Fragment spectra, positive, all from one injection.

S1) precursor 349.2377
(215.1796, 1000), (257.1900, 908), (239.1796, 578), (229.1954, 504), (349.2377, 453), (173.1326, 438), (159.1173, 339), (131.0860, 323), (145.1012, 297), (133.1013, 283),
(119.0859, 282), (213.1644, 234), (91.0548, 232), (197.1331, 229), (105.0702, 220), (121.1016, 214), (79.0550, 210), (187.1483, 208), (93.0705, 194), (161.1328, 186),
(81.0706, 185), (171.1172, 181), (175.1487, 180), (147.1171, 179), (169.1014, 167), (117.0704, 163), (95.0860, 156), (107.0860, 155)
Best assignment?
Ion formula C21H33O4+; adduct and structure open. It comes off at 315 s.
Peak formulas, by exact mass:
79.0550 = C6H7+
81.0706 = C6H9+
91.0548 = C7H7+
93.0705 = C7H9+
95.0860 = C7H11+
105.0702 = C8H9+
107.0860 = C8H11+
117.0704 = C9H9+
119.0859 = C9H11+
121.1016 = C9H13+
131.0860 = C10H11+
133.1013 = C10H13+
145.1012 = C11H13+
147.1171 = C11H15+
159.1173 = C12H15+
161.1328 = C12H17+
169.1014 = C13H13+
171.1172 = C13H15+
173.1326 = C13H17+
175.1487 = C13H19+
187.1483 = C14H19+
213.1644 = C16H21+
215.1796 = C16H23+
229.1954 = C17H25+
239.1796 = C18H23+
257.1900 = C18H25O+
349.2377 = C21H33O4+ (precursor)

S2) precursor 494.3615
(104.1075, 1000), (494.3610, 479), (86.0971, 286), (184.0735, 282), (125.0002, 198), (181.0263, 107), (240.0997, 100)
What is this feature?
[M+H]+ of LPC O-17:1, C25H52NO6P. It comes off at 380 s.
Peak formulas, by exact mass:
86.0971 = C5H12N+
104.1075 = C5H14NO+
125.0002 = C2H6O4P+
181.0263 = C5H10O5P+
184.0735 = C5H15NO4P+
240.0997 = C8H19NO5P+
494.3610 = C25H53NO6P+ (precursor)

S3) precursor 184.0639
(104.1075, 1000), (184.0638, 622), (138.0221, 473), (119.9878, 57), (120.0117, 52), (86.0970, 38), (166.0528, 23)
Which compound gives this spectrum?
Ion formula C5H14NO4S+; adduct and structure open. Likely class: Organic sulfuric acids and derivatives. It comes off at 41 s.
Peak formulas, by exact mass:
104.1075 = C5H14NO+
120.0117 = C3H6NO2S+
138.0221 = C3H8NO3S+
184.0638 = C5H14NO4S+ (precursor)

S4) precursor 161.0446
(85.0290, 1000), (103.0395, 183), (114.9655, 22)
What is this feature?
Likely formula C6H8O5 ([M+H]+, ion C6H9O5+). It comes off at 49 s.
Peak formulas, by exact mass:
85.0290 = C4H5O2+
103.0395 = C4H7O3+

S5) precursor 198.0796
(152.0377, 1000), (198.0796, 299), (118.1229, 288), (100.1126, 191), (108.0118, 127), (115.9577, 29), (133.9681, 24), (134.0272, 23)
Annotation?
Best ion formula, uncertain: C6H16NO4S+. It comes off at 41 s.
Peak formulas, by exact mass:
100.1126 = C6H14N+
108.0118 = C2H6NO2S+
118.1229 = C6H16NO+
152.0377 = C4H10NO3S+
198.0796 = C6H16NO4S+ (precursor)

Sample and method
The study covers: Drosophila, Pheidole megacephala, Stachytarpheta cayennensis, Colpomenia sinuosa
Mass spectrometer: Q Exactive
Preparation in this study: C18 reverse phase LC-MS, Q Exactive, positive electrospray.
Sample metadata: latitude and longitude as deposited: 21.65 N, 158.07 W; extract: methanol-water (4:1); material: insect; method: C18 reverse phase, positive mode, Q Exactive
Dataset: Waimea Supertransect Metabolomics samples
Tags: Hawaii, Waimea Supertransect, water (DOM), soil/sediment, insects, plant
